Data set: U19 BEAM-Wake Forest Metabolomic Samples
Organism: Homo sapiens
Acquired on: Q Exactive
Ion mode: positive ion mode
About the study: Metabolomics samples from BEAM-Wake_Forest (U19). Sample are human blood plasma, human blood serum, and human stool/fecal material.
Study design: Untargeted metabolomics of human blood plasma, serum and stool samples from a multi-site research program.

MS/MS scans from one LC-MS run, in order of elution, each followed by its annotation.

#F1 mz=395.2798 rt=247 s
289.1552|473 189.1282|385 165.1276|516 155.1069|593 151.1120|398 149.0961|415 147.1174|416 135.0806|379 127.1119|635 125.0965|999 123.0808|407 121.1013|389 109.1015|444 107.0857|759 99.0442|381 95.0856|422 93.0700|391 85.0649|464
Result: Ion formula C23H39O5+; adduct and structure open. (p = 0.98).
Peaks:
  m/z 85.0649 C5H9O+
  m/z 93.0700 C7H9+
  m/z 95.0856 C7H11+
  m/z 99.0442 C5H7O2+
  m/z 107.0857 C8H11+
  m/z 109.1015 C8H13+
  m/z 121.1013 C9H13+
  m/z 123.0808 C8H11O+
  m/z 125.0965 C8H13O+
  m/z 127.1119 C8H15O+
  m/z 135.0806 C9H11O+
  m/z 147.1174 C11H15+
  m/z 149.0961 C10H13O+
  m/z 151.1120 C10H15O+
  m/z 155.1069 C9H15O2+
  m/z 165.1276 C11H17O+
  m/z 189.1282 C13H17O+

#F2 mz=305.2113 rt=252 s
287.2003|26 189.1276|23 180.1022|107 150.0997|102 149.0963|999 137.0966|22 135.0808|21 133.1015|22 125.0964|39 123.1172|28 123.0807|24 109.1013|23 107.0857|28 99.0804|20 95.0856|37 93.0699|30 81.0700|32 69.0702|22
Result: C19H29O3+; most likely C19H28O3 as [M+H]+. No structure assigned. (p = 0.94).
Chance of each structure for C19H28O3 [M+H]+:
  Cc1cc(C)c2c(c1C)OC(C)(CCCC(C)C(=O)O)CC2 (in silico) (15%)
  none of these (85%)
Peaks:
  m/z 149.0963 C10H13O+

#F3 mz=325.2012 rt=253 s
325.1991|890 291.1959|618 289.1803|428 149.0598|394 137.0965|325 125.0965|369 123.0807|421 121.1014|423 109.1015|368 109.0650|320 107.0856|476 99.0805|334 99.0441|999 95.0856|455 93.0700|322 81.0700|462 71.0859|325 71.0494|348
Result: No confident match or formula.

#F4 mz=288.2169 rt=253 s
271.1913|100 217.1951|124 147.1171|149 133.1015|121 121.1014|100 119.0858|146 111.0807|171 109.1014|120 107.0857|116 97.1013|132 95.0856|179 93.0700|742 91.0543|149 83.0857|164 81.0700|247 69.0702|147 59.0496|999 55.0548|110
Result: Ion formula C15H30NO4+; adduct and structure open. (p = 1.00).
Peaks:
  m/z 55.0548 C4H7+
  m/z 59.0496 C3H7O+
  m/z 69.0702 C5H9+
  m/z 81.0700 C6H9+
  m/z 83.0857 C6H11+
  m/z 91.0543 C7H7+
  m/z 93.0700 C7H9+
  m/z 95.0856 C7H11+
  m/z 97.1013 C7H13+
  m/z 107.0857 C8H11+
  m/z 109.1014 C8H13+
  m/z 111.0807 C7H11O+
  m/z 119.0858 C9H11+
  m/z 121.1014 C9H13+
  m/z 133.1015 C10H13+
  m/z 147.1171 C11H15+
  m/z 271.1913 C15H27O4+ (loss of NH3)

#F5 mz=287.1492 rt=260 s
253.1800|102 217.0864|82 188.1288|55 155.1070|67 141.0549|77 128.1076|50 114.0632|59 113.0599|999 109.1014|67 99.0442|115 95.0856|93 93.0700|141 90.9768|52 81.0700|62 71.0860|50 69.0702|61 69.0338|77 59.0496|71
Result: C14H23O6+; most likely C14H22O6 as [M+H]+. No structure assigned. (p = 0.95).
Chance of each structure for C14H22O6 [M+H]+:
  C=C(C)C(=O)OCCOCCOCCOC(=O)C(=C)C (28%)
  C=C(C)C(=O)OC(C)OCCOC(C)OC(=O)C(=C)C (4%)
  C=C(C)C(=O)OC(C)OC(C)OC(C)OC(=O)C(=C)C (4%)
  none of these (64%)
Peaks:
  m/z 59.0496 C3H7O+
  m/z 69.0338 C4H5O+
  m/z 69.0702 C5H9+
  m/z 71.0860 C5H11+
  m/z 81.0700 C6H9+
  m/z 93.0700 C7H9+
  m/z 95.0856 C7H11+
  m/z 99.0442 C5H7O2+
  m/z 109.1014 C8H13+
  m/z 113.0599 C6H9O2+
  m/z 141.0549 C7H9O3+
  m/z 155.1070 C9H15O2+
  m/z 217.0864 C13H13O3+ (loss of CH10O3)

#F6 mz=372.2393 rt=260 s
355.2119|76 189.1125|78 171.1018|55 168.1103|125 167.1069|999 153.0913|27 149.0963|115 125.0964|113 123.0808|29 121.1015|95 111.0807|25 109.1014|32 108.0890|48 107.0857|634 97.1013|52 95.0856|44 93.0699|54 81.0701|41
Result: C19H34NO6+; most likely C19H30O6 as [M+NH4]+. No structure assigned. (p = 0.92).
Peaks:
  m/z 81.0701 C6H9+
  m/z 93.0699 C7H9+
  m/z 95.0856 C7H11+
  m/z 97.1013 C7H13+
  m/z 107.0857 C8H11+
  m/z 121.1015 C9H13+
  m/z 125.0964 C8H13O+
  m/z 149.0963 C10H13O+
  m/z 167.1069 C10H15O2+
  m/z 171.1018 C9H15O3+
  m/z 189.1125 C9H17O4+
  m/z 355.2119 C19H31O6+ (loss of NH3)

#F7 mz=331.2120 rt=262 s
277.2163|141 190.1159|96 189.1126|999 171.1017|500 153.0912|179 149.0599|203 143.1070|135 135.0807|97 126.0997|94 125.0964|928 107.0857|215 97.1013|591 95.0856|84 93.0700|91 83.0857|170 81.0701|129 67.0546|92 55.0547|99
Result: C17H31O6+; most likely C17H30O6 as [M+H]+. No structure assigned. (p = 0.96).
Chance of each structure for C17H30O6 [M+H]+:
  O=C(O)CCCCCCCOC(=O)CCCCCCCC(=O)O (in silico) (10%)
  none of these (90%)
Peaks:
  m/z 55.0547 C4H7+
  m/z 67.0546 C5H7+
  m/z 81.0701 C6H9+
  m/z 83.0857 C6H11+
  m/z 93.0700 C7H9+
  m/z 95.0856 C7H11+
  m/z 97.1013 C7H13+
  m/z 107.0857 C8H11+
  m/z 125.0964 C8H13O+
  m/z 135.0807 C9H11O+
  m/z 143.1070 C8H15O2+
  m/z 149.0599 C9H9O2+
  m/z 153.0912 C9H13O2+
  m/z 171.1017 C9H15O3+
  m/z 189.1126 C9H17O4+

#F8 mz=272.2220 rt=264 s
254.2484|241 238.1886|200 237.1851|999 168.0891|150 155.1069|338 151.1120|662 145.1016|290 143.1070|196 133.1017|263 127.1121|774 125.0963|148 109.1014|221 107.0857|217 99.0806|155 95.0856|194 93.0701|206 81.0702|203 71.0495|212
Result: C15H30NO3+; most likely C15H26O3 as [M+NH4]+. No structure assigned. (p = 0.95).
Peaks:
  m/z 71.0495 C4H7O+
  m/z 81.0702 C6H9+
  m/z 93.0701 C7H9+
  m/z 95.0856 C7H11+
  m/z 99.0806 C6H11O+
  m/z 107.0857 C8H11+
  m/z 109.1014 C8H13+
  m/z 125.0963 C8H13O+
  m/z 127.1121 C8H15O+
  m/z 133.1017 C10H13+
  m/z 143.1070 C8H15O2+
  m/z 145.1016 C11H13+
  m/z 155.1069 C9H15O2+
  m/z 237.1851 C15H25O2+ (loss of H2O + NH3)
